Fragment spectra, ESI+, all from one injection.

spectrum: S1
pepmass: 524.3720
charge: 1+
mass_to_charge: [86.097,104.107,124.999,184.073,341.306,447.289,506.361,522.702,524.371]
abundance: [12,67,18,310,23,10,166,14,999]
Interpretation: Level 3: LPC 18:0 | C26H54NO7P | [M+H]+. The spectrum gives chain length, not branching or attachment site. Elutes at 146 s.
Assigned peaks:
  104.107 C5H14NO+
  124.999 C2H6O4P+
  184.073 C5H15NO4P+
  341.306 C21H41O3+ (loss of C5H14NO4P)
  506.361 C26H53NO6P+ (loss of H2O)
  524.371 C26H55NO7P+ precursor

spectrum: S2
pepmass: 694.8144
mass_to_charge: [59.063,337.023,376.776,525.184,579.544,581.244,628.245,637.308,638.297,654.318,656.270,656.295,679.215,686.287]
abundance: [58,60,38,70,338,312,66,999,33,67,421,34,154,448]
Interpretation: Unknown. Elutes at 159 s.

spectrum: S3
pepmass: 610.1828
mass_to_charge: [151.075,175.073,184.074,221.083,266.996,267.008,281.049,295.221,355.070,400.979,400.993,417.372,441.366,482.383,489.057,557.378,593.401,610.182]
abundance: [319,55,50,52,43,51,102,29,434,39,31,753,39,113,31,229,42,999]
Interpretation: No confident match or formula. Elutes at 168 s.

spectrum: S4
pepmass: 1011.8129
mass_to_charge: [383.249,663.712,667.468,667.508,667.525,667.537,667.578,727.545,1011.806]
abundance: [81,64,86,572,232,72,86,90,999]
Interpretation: No confident match or formula. Elutes at 195 s.

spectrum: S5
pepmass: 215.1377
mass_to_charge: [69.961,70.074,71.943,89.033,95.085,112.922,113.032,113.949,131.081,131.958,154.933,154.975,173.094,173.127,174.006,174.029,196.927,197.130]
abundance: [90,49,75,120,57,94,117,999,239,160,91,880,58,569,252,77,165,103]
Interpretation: Unknown. Elutes at 208 s.

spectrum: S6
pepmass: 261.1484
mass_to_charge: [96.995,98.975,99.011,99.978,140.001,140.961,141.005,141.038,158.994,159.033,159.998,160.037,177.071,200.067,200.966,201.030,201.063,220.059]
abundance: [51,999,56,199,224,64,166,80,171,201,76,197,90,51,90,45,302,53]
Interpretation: No confident match or formula. Elutes at 232 s.

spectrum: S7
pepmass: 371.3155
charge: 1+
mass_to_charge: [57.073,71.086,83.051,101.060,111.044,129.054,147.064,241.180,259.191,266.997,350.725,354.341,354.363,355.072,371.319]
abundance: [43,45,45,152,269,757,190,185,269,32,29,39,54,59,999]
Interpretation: Level 2: Di(2-ethylhexyl) adipate | C22H42O4 | [M+H]+ | CCCCC(CC)COC(=O)CCCCC(=O)OCC(CC)CCCC. Elutes at 256 s.
Assigned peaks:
  71.086 C5H11+
  101.060 C5H9O2+
  111.044 C6H7O2+
  129.054 C6H9O3+
  147.064 C6H11O4+
  241.180 C14H25O3+ (loss of C8H18O)
  259.191 C14H27O4+ (loss of C8H16)
  371.319 C22H43O4+ precursor

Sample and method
Source: Homo sapiens
Material: plasma
Project: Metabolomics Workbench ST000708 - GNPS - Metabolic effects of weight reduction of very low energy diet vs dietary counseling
